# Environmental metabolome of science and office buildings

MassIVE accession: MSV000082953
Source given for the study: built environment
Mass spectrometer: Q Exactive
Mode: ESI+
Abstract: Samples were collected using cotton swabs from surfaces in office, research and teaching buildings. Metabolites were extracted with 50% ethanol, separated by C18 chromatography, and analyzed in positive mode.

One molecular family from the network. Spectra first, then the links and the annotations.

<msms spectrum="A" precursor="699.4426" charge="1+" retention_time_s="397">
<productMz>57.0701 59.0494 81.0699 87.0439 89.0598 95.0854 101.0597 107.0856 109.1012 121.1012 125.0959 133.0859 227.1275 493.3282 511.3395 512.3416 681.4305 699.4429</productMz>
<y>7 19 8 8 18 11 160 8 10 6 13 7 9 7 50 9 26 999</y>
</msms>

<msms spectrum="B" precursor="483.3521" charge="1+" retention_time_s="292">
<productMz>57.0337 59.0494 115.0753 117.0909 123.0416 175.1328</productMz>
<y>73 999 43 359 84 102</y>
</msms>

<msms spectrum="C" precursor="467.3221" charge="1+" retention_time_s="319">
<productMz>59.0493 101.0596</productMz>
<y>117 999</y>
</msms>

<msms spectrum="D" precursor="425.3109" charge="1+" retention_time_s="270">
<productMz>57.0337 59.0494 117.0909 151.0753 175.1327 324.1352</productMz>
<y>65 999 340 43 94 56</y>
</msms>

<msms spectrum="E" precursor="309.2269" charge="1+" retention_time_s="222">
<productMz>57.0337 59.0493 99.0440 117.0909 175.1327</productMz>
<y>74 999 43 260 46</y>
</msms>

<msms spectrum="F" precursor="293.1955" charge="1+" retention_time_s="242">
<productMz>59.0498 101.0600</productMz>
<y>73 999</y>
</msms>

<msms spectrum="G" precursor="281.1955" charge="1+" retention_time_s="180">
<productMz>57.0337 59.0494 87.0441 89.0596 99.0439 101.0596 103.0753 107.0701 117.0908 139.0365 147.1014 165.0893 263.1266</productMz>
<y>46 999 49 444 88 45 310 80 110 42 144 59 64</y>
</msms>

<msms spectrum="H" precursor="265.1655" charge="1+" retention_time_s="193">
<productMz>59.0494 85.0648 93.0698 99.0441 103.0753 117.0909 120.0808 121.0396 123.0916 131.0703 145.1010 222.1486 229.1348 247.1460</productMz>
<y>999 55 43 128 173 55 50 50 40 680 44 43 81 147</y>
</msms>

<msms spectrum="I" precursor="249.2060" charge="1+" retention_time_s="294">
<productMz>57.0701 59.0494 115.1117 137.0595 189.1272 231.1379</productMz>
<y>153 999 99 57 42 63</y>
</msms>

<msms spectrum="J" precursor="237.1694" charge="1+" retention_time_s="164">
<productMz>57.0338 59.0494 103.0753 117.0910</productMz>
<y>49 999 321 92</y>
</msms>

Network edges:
D to B: +58.0412, +C3H6O
E to B: +174.1252, +C9H18O3
J to B: +246.1827, +C13H26O4
D to C: +42.0112, +C2H2O
I to E: +60.0209, +C2H4O2
G to E: +28.0314, +C2H4
J to H: +27.9961, +CO
F to C: +174.1266, +C9H18O3
C to A: +232.1206, +C13H16N2O2

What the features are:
B: Putatively PPG (8) (C24H50O9, [M+H]+): CC(O)COC(C)COC(C)COC(C)COC(C)COC(C)COC(C)COC(C)CO. Class: Organic oxygen compounds / Organooxygen compounds.
D: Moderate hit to PPG (7), C(C)(COC(C)COC(C)COC(C)COC(C)CO)OCC(C)OCC(C)O; C21H44O8 as [M+H]+. The formula is firmer than the structure. (Organic oxygen compounds / Organooxygen compounds)
E: Ion C15H33O6+, likely [M+H]+ of C15H32O6; structure open. Likely class: Organooxygen compounds. Estimated probability 0.99.
J: Ion C11H25O5+, likely [M+H]+ of C11H24O5; structure open. Likely class: Organooxygen compounds.
C: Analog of PPG (7) (CC(O)COC(C)COC(C)COC(C)COC(C)COC(C)COC(C)CO); mass difference +42.0106, +C2H2O. Likely C23H46O9, observed as [M+H]+. The scaffold is a hypothesis.
I: Ion C13H29O4+, likely [M+H]+ of C13H28O4; structure open. Likely class: Organooxygen compounds. Estimated probability 0.99.
G: Ion C13H29O6+, likely [M+H]+ of C13H28O6; structure open. Likely class: Organooxygen compounds.
H: Ion C12H25O6+, likely [M+H]+ of C12H24O6; structure open.
F: Ion C14H29O6+, likely [M+H]+ of C14H28O6; structure open. Estimated probability 0.96.
A: Best formula C36H62N2O11 as [M+H]+; not identified further.
